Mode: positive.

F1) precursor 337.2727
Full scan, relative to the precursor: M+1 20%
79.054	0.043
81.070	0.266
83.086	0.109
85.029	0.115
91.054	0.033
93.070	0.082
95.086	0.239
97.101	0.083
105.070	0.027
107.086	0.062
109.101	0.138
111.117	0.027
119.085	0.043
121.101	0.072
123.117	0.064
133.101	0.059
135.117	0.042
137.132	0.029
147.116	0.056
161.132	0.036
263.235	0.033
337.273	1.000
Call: Ion formula C21H37O3+; adduct and structure open. It comes off at 1.4 min. Energy setting: 25.
Peak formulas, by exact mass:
  79.054 = C6H7+
  81.070 = C6H9+
  83.086 = C6H11+
  85.029 = C4H5O2+
  91.054 = C7H7+
  93.070 = C7H9+
  95.086 = C7H11+
  97.101 = C7H13+
  105.070 = C8H9+
  107.086 = C8H11+
  109.101 = C8H13+
  111.117 = C8H15+
  119.085 = C9H11+
  121.101 = C9H13+
  123.117 = C9H15+
  133.101 = C10H13+
  135.117 = C10H15+
  137.132 = C10H17+
  147.116 = C11H15+
  161.132 = C12H17+
  337.273 = precursor

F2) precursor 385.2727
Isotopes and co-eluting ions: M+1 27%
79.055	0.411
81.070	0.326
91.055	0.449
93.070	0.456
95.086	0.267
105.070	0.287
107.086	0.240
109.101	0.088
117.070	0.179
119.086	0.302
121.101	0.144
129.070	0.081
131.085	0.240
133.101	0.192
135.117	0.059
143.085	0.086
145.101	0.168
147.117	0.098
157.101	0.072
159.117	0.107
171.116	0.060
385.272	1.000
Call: Ion formula C25H37O3+; adduct and structure open. It comes off at 1.5 min. Energy setting: 25.
Peak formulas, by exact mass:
  79.055 = C6H7+
  81.070 = C6H9+
  91.055 = C7H7+
  93.070 = C7H9+
  95.086 = C7H11+
  105.070 = C8H9+
  107.086 = C8H11+
  109.101 = C8H13+
  117.070 = C9H9+
  119.086 = C9H11+
  121.101 = C9H13+
  129.070 = C10H9+
  131.085 = C10H11+
  133.101 = C10H13+
  135.117 = C10H15+
  143.085 = C11H11+
  145.101 = C11H13+
  147.117 = C11H15+
  157.101 = C12H13+
  159.117 = C12H15+
  171.116 = C13H15+
  385.272 = precursor

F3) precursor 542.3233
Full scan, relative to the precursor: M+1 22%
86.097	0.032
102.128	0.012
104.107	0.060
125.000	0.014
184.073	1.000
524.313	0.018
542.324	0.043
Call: LPC 20:5, C28H48NO7P, [M+H]+; lysophosphatidylcholine by its class-specific fragments. It comes off at 1.4 min. Energy setting: 25.
Peak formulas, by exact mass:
  104.107 = C5H14NO+
  184.073 = C5H15NO4P+
  542.324 = precursor

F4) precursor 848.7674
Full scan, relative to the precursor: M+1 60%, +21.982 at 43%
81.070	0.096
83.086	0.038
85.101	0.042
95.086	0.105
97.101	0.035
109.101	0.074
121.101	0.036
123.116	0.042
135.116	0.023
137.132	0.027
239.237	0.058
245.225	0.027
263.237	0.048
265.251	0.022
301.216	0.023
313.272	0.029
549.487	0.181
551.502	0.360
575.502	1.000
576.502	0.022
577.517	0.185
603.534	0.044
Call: Lipid: TG 50:2 (C53H98O6, [M+NH4]+). It comes off at 1.4 min. Energy setting: 25.
Peak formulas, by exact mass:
  81.070 = C6H9+
  85.101 = C6H13+
  95.086 = C7H11+
  109.101 = C8H13+
  123.116 = C9H15+
  239.237 = C16H31O+
  263.237 = C18H31O+
  549.487 = C35H65O4+
  551.502 = C35H67O4+
  603.534 = C39H71O4+

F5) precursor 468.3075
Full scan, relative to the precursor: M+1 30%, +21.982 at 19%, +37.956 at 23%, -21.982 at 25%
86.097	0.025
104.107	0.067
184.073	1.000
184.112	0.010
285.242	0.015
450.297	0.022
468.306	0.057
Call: Lipid: LPC 14:0 (C22H46NO7P, [M+H]+). It comes off at 1.4 min. Energy setting: 25.
Peak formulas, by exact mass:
  104.107 = C5H14NO+
  184.073 = C5H15NO4P+
  468.306 = precursor

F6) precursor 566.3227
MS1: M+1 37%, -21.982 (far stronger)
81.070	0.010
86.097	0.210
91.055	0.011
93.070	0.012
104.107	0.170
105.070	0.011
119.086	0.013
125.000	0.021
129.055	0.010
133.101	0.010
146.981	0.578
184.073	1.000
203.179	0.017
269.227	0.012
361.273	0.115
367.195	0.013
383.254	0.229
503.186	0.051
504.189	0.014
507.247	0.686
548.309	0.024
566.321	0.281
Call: Ion formula C28H50NNaO7P+; adduct and structure open. Likely class: Glycerophospholipids. It comes off at 1.5 min. Energy setting: 25.
Peak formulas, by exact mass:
  86.097 = C5H12N+
  104.107 = C5H14NO+
  146.981 = C2H5NaO4P+
  507.247 = C25H41NaO7P+ (loss of C3H9N)
  566.321 = precursor

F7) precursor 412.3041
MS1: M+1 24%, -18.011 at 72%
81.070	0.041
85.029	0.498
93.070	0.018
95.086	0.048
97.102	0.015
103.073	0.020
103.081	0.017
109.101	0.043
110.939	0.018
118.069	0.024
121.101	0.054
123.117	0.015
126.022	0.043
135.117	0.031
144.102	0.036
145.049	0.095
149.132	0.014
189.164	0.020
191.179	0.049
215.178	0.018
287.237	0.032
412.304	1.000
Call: acylcarnitine; CAR 16:2;O; C23H41NO5; [M+H]+. It comes off at 1.5 min. Energy setting: 25.
Peak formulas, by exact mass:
  81.070 = C6H9+
  85.029 = C4H5O2+
  95.086 = C7H11+
  109.101 = C8H13+
  121.101 = C9H13+
  135.117 = C10H15+
  144.102 = C7H14NO2+
  145.049 = C6H9O4+
  189.164 = C14H21+
  191.179 = C14H23+
  287.237 = C20H31O+
  412.304 = precursor

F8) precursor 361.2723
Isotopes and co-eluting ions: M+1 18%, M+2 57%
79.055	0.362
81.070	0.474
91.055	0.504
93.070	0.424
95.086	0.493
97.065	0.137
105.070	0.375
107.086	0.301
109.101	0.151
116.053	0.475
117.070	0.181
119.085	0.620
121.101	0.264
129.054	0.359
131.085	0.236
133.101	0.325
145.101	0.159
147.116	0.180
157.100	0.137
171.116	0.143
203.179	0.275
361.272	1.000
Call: Ion formula C23H37O3+; adduct and structure open. Likely class: Fatty Acyls. It comes off at 1.4 min. Energy setting: 25.
Peak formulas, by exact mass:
  79.055 = C6H7+
  81.070 = C6H9+
  91.055 = C7H7+
  93.070 = C7H9+
  95.086 = C7H11+
  97.065 = C6H9O+
  105.070 = C8H9+
  107.086 = C8H11+
  109.101 = C8H13+
  117.070 = C9H9+
  119.085 = C9H11+
  121.101 = C9H13+
  129.054 = C6H9O3+
  131.085 = C10H11+
  133.101 = C10H13+
  145.101 = C11H13+
  147.116 = C11H15+
  171.116 = C13H15+
  203.179 = C15H23+
  361.272 = precursor

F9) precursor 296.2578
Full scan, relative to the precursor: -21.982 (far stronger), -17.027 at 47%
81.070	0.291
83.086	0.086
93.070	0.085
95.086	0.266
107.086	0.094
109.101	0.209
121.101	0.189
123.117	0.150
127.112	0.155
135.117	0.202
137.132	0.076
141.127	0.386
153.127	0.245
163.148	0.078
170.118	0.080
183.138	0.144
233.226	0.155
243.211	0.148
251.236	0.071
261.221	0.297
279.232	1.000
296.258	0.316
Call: Ion formula C18H34NO2+; adduct and structure open. Likely class: Fatty Acyls. It comes off at 1.5 min. Energy setting: 25.
Peak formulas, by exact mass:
  81.070 = C6H9+
  83.086 = C6H11+
  93.070 = C7H9+
  95.086 = C7H11+
  107.086 = C8H11+
  109.101 = C8H13+
  121.101 = C9H13+
  123.117 = C9H15+
  127.112 = C8H15O+
  135.117 = C10H15+
  137.132 = C10H17+
  141.127 = C9H17O+
  153.127 = C10H17O+
  163.148 = C12H19+
  170.118 = C9H16NO2+
  183.138 = C11H19O2+
  233.226 = C17H29+ (loss of CH5NO2)
  243.211 = C18H27+ (loss of 2 H2O + NH3)
  261.221 = C18H29O+ (loss of H2O + NH3)
  279.232 = C18H31O2+ (loss of NH3)
  296.258 = precursor

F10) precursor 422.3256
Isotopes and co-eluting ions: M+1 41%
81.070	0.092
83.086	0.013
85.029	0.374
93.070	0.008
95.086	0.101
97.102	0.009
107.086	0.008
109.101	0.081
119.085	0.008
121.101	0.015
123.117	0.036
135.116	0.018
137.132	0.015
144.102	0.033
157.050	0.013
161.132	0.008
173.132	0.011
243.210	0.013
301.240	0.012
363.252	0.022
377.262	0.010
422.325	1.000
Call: [M+H]+ of CAR 18:3, C25H43NO4 (rule-based lipid annotation). It comes off at 1.5 min. Energy setting: 25.
Peak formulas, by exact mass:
  81.070 = C6H9+
  85.029 = C4H5O2+
  95.086 = C7H11+
  109.101 = C8H13+
  121.101 = C9H13+
  123.117 = C9H15+
  135.116 = C10H15+
  137.132 = C10H17+
  144.102 = C7H14NO2+
  363.252 = C22H35O4+ (loss of C3H9N)
  422.325 = precursor

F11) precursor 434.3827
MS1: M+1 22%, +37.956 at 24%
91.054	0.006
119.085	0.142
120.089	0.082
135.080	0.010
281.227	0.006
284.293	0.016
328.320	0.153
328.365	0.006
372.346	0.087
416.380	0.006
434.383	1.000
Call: Unassigned. It comes off at 1.4 min. Energy setting: 25.

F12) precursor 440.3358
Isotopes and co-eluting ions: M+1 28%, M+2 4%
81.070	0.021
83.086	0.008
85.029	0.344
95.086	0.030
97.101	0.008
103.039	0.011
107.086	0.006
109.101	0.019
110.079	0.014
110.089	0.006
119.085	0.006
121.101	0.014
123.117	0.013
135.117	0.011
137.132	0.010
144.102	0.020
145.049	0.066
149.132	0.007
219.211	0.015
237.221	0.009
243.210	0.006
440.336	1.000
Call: CAR 18:2;O, C25H45NO5, [M+H]+; acylcarnitine by its class-specific fragments. It comes off at 1.4 min. Energy setting: 25.
Peak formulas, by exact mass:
  81.070 = C6H9+
  85.029 = C4H5O2+
  95.086 = C7H11+
  109.101 = C8H13+
  121.101 = C9H13+
  144.102 = C7H14NO2+
  145.049 = C6H9O4+
  219.211 = C16H27+
  440.336 = precursor

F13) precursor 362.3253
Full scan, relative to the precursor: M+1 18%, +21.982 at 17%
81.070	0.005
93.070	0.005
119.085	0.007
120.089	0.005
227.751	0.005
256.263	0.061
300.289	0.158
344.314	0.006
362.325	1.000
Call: Unassigned. It comes off at 1.5 min. Energy setting: 25.

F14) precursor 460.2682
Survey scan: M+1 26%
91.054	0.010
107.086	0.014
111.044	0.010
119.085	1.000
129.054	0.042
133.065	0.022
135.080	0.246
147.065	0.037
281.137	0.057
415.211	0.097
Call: Precursor ion composition C26H38NO6+; no structure assigned. It comes off at 1.5 min. Energy setting: 25.
Peak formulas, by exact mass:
  119.085 = C9H11+
  129.054 = C6H9O3+
  135.080 = C9H11O+
  415.211 = C24H31O6+ (loss of C2H7N)

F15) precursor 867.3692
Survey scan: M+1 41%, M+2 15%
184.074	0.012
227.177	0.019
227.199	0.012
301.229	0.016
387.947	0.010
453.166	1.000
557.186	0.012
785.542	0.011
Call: Unassigned. It comes off at 1.4 min. Energy setting: 25.

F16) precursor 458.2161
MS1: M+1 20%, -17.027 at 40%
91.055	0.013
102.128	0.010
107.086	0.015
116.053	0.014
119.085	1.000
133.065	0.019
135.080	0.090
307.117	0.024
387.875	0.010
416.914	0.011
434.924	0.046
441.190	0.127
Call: Best ion formula, uncertain: C25H32NO7+. It comes off at 1.4 min. Energy setting: 25.
Peak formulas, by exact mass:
  119.085 = C9H11+
  135.080 = C9H11O+
  441.190 = C25H29O7+ (loss of NH3)

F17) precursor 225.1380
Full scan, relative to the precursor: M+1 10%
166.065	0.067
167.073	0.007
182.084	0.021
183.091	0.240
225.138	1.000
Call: Likely formula C15H16N2 ([M+H]+, ion C15H17N2+). It comes off at 1.4 min. Energy setting: 25.
Peak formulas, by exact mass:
  166.065 = C12H8N+ (loss of C3H9N)
  183.091 = C12H11N2+ (loss of C3H6)
  225.138 = precursor

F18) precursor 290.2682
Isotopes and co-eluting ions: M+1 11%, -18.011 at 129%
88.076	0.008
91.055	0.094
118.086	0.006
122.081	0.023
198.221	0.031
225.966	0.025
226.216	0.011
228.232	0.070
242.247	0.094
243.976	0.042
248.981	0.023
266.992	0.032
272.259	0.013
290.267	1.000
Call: Not annotated. It comes off at 1.4 min. Energy setting: 25.

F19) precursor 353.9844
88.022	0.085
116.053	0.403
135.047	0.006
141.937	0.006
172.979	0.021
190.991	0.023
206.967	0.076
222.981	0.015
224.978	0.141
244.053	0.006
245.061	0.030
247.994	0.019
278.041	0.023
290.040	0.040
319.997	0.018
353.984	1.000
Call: Not annotated. It comes off at 1.5 min. Energy setting: 25.

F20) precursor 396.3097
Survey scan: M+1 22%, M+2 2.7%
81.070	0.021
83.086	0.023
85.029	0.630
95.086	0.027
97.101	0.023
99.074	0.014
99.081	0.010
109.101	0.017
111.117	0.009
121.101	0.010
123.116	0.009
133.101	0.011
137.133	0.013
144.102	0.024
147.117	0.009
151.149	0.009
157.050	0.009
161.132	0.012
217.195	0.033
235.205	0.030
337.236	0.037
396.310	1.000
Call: CAR 16:2, C23H41NO4, [M+H]+; acylcarnitine by its class-specific fragments. Double-bond position and branching are not determined. It comes off at 1.5 min. Energy setting: 25.
Peak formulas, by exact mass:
  85.029 = C4H5O2+
  95.086 = C7H11+
  217.195 = C16H25+
  396.310 = precursor

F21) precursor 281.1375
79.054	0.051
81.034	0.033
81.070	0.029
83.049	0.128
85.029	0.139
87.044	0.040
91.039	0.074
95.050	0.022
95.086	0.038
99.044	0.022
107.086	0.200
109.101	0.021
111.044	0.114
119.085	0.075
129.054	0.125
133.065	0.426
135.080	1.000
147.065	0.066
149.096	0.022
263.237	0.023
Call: Ion formula C15H21O5+; adduct and structure open. It comes off at 1.4 min. Energy setting: 25.
Peak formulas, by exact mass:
  79.054 = C6H7+
  83.049 = C5H7O+
  85.029 = C4H5O2+
  87.044 = C4H7O2+
  91.039 = C3H7O3+
  107.086 = C8H11+
  111.044 = C6H7O2+
  119.085 = C9H11+
  129.054 = C6H9O3+
  133.065 = C9H9O+
  135.080 = C9H11O+
  147.065 = C6H11O4+

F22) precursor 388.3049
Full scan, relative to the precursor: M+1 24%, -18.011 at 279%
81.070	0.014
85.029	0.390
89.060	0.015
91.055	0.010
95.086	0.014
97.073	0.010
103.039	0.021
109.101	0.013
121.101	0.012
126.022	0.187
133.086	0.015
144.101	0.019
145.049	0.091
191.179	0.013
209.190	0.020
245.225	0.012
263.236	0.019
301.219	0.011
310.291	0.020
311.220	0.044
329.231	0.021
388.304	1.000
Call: Fragments are those of a acylcarnitine. Mass fits CAR 14:0;O, C21H41NO5, as [M+H]+. Only the carbons, unsaturation and extra oxygens of the chain are known. It comes off at 1.5 min. Energy setting: 25.
Peak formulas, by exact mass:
  85.029 = C4H5O2+
  103.039 = C4H7O3+
  144.101 = C7H14NO2+
  145.049 = C6H9O4+
  209.190 = C14H25O+
  329.231 = C18H33O5+ (loss of C3H9N)
  388.304 = precursor

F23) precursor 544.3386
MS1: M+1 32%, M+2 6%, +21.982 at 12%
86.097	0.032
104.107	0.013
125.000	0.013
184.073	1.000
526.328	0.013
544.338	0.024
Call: Likely formula C28H50NO7P ([M+H]+, ion C28H51NO7P+). Likely class: Glycerophospholipids. It comes off at 1.5 min. Energy setting: 25.
Peak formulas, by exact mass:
  184.073 = C5H15NO4P+
  544.338 = precursor

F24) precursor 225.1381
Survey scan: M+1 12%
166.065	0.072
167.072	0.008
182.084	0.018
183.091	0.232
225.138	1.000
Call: Likely formula C15H16N2 ([M+H]+, ion C15H17N2+). It comes off at 1.5 min. Energy setting: 25.
Peak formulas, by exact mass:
  166.065 = C12H8N+ (loss of C3H9N)
  183.091 = C12H11N2+ (loss of C3H6)
  225.138 = precursor

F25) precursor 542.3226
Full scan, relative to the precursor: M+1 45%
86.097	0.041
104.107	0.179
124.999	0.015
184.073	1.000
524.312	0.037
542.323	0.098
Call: Fragments are those of a lysophosphatidylcholine. Mass fits LPC 20:5, C28H48NO7P, as [M+H]+. It comes off at 1.5 min. Energy setting: 25.
Peak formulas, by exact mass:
  86.097 = C5H12N+
  104.107 = C5H14NO+
  184.073 = C5H15NO4P+
  542.323 = precursor

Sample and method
Source: Mus musculus
MS platform: Thermo Q Exactive Plus Orbitrap
Treatment: 24 h fasting then N-acetylcysteine
Time: 3 h NAC
Method: positive mode, reversed phase C18
Genotype: wild type
Material: liver
This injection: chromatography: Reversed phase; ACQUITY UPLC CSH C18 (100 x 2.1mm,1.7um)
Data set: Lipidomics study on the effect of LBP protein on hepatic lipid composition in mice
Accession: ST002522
